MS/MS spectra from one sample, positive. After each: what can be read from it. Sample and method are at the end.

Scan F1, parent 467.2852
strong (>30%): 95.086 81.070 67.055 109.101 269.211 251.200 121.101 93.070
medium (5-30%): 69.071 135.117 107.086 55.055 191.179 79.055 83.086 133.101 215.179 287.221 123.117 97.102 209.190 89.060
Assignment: Likely formula C22H42O10 ([M+H]+, ion C22H43O10+). Class: Fatty Acyls. Energy setting: 27.5.
Annotated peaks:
- 287.221 = C16H31O4+
- 269.211 = C16H29O3+
- 251.200 = C16H27O2+
- 215.179 = C16H23+
- 209.190 = C14H25O+
- 191.179 = C14H23+
- 135.117 = C10H15+
- 133.101 = C10H13+
- 123.117 = C9H15+
- 121.101 = C9H13+
- 109.101 = C8H13+
- 107.086 = C8H11+
- 97.102 = C7H13+
- 95.086 = C7H11+
- 93.070 = C7H9+
- 89.060 = C4H9O2+
- 83.086 = C6H11+
- 81.070 = C6H9+
- 79.055 = C6H7+
- 69.071 = C5H9+
- 67.055 = C5H7+
- 55.055 = C4H7+

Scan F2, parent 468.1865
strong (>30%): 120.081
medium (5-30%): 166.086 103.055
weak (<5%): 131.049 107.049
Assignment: Precursor ion composition C22H30NO10+; no structure assigned. Energy setting: 27.5.
Annotated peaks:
- 166.086 = C9H12NO2+
- 103.055 = C8H7+

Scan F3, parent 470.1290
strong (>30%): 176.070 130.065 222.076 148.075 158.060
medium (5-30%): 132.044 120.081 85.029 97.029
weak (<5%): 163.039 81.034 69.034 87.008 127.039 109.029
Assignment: The ion is C20H24NO12+. Energy setting: 27.5.
Annotated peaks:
- 222.076 = C11H12NO4+
- 176.070 = C10H10NO2+
- 163.039 = C9H7O3+
- 158.060 = C10H8NO+
- 148.075 = C9H10NO+
- 132.044 = C8H6NO+
- 130.065 = C9H8N+
- 120.081 = C8H10N+
- 97.029 = C5H5O2+
- 85.029 = C4H5O2+
- 81.034 = C5H5O+

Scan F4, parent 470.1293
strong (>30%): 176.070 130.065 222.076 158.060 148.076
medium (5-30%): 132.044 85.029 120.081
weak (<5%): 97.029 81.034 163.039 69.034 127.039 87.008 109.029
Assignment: The ion is C20H24NO12+. Energy setting: 27.5.
Annotated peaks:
- 222.076 = C11H12NO4+
- 176.070 = C10H10NO2+
- 163.039 = C9H7O3+
- 158.060 = C10H8NO+
- 148.076 = C9H10NO+
- 132.044 = C8H6NO+
- 130.065 = C9H8N+
- 120.081 = C8H10N+
- 97.029 = C5H5O2+
- 85.029 = C4H5O2+
- 81.034 = C5H5O+

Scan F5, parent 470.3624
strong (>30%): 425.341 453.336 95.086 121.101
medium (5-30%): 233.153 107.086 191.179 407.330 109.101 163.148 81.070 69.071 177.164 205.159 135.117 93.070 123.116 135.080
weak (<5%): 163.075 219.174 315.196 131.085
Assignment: The ion is C30H48NO3+. Class: Prenol lipids. Energy setting: 27.5.
Annotated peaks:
- 453.336 = C30H45O3+ loss of NH3
- 425.341 = C29H45O2+ loss of CH3NO
- 407.330 = C29H43O+ loss of CH5NO2
- 315.196 = C20H27O3+
- 233.153 = C15H21O2+
- 219.174 = C15H23O+
- 205.159 = C14H21O+
- 191.179 = C14H23+
- 177.164 = C13H21+
- 163.148 = C12H19+
- 163.075 = C10H11O2+
- 135.117 = C10H15+
- 135.080 = C9H11O+
- 131.085 = C10H11+
- 123.116 = C9H15+
- 121.101 = C9H13+
- 109.101 = C8H13+
- 107.086 = C8H11+
- 95.086 = C7H11+
- 93.070 = C7H9+
- 81.070 = C6H9+
- 69.071 = C5H9+

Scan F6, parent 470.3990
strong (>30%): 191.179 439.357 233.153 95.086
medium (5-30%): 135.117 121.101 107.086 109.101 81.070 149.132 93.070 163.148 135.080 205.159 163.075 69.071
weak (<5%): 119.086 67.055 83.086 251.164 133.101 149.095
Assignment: The ion is C31H52NO2+. Class: Prenol lipids. Energy setting: 27.5.
Annotated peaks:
- 439.357 = C30H47O2+ loss of CH5N
- 233.153 = C15H21O2+
- 205.159 = C14H21O+
- 191.179 = C14H23+
- 163.148 = C12H19+
- 163.075 = C10H11O2+
- 149.132 = C11H17+
- 135.117 = C10H15+
- 135.080 = C9H11O+
- 121.101 = C9H13+
- 119.086 = C9H11+
- 109.101 = C8H13+
- 107.086 = C8H11+
- 95.086 = C7H11+
- 93.070 = C7H9+
- 83.086 = C6H11+
- 81.070 = C6H9+
- 69.071 = C5H9+
- 67.055 = C5H7+

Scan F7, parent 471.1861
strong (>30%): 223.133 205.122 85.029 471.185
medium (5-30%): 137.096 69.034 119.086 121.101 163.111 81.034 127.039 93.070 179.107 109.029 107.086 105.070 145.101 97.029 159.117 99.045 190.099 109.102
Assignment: The ion is C22H31O11+. Energy setting: 27.5.
Annotated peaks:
- 471.185 = C22H31O11+ precursor
- 223.133 = C13H19O3+
- 205.122 = C13H17O2+
- 179.107 = C11H15O2+
- 163.111 = C11H15O+
- 159.117 = C12H15+
- 145.101 = C11H13+
- 137.096 = C9H13O+
- 127.039 = C6H7O3+
- 121.101 = C9H13+
- 119.086 = C9H11+
- 109.102 = C8H13+
- 109.029 = C6H5O2+
- 107.086 = C8H11+
- 105.070 = C8H9+
- 99.045 = C5H7O2+
- 97.029 = C5H5O2+
- 93.070 = C7H9+
- 85.029 = C4H5O2+
- 81.034 = C5H5O+
- 69.034 = C4H5O+

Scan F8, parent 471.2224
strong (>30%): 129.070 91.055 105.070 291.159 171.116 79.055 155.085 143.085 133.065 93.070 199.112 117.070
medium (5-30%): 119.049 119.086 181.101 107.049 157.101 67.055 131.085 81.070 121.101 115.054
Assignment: The ion is C23H35O10+. Energy setting: 27.5.
Annotated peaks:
- 291.159 = C17H23O4+
- 199.112 = C14H15O+
- 181.101 = C14H13+
- 171.116 = C13H15+
- 157.101 = C12H13+
- 155.085 = C12H11+
- 143.085 = C11H11+
- 133.065 = C9H9O+
- 131.085 = C10H11+
- 129.070 = C10H9+
- 121.101 = C9H13+
- 119.086 = C9H11+
- 119.049 = C8H7O+
- 117.070 = C9H9+
- 115.054 = C9H7+
- 107.049 = C7H7O+
- 105.070 = C8H9+
- 93.070 = C7H9+
- 91.055 = C7H7+
- 81.070 = C6H9+
- 79.055 = C6H7+
- 67.055 = C5H7+

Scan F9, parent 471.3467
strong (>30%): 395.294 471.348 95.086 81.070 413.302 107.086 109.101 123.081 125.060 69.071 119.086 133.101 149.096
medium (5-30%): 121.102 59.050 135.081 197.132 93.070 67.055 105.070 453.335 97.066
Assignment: The ion is C30H47O4+. Energy setting: 27.5.
Annotated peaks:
- 471.348 = C30H47O4+ precursor
- 395.294 = C27H39O2+ loss of C3H8O2
- 197.132 = C15H17+
- 149.096 = C10H13O+
- 135.081 = C9H11O+
- 133.101 = C10H13+
- 125.060 = C7H9O2+
- 123.081 = C8H11O+
- 121.102 = C9H13+
- 119.086 = C9H11+
- 109.101 = C8H13+
- 107.086 = C8H11+
- 105.070 = C8H9+
- 97.066 = C6H9O+
- 95.086 = C7H11+
- 93.070 = C7H9+
- 81.070 = C6H9+
- 69.071 = C5H9+
- 67.055 = C5H7+
- 59.050 = C3H7O+

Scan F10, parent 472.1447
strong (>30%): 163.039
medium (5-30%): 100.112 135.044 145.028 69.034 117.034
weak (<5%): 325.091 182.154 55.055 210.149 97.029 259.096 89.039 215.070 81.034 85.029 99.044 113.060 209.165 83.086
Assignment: Best ion formula, uncertain: C20H26NO12+. Energy setting: 27.5.
Annotated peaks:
- 325.091 = C15H17O8+
- 210.149 = C12H20NO2+
- 182.154 = C11H20NO+
- 163.039 = C9H7O3+
- 145.028 = C9H5O2+
- 135.044 = C8H7O2+
- 117.034 = C8H5O+
- 69.034 = C4H5O+
- 55.055 = C4H7+

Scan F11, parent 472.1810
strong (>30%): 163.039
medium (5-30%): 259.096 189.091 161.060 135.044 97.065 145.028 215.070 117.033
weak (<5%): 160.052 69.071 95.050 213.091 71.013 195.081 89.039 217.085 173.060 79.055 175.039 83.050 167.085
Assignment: Likely formula C21H26O11 ([M+NH4]+, ion C21H30NO11+). Energy setting: 27.5.
Annotated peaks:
- 259.096 = C15H15O4+
- 215.070 = C13H11O3+
- 189.091 = C12H13O2+
- 163.039 = C9H7O3+
- 161.060 = C10H9O2+
- 145.028 = C9H5O2+
- 135.044 = C8H7O2+
- 117.033 = C8H5O+
- 97.065 = C6H9O+
- 69.071 = C5H9+

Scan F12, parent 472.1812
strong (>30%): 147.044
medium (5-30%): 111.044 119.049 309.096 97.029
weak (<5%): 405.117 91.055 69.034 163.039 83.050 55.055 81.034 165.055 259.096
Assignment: Likely formula C21H26O11 ([M+NH4]+, ion C21H30NO11+). Energy setting: 27.5.
Annotated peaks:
- 405.117 = C20H21O9+ loss of CH9NO2
- 309.096 = C15H17O7+
- 147.044 = C9H7O2+
- 119.049 = C8H7O+
- 111.044 = C6H7O2+
- 97.029 = C5H5O2+
- 91.055 = C7H7+

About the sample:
Source given for the study: Alsophila spinulosa
Instrument: Q Exactive
Study: Reference metabolome of Alsophila spinulosa, several tissues, redundant spectra removed
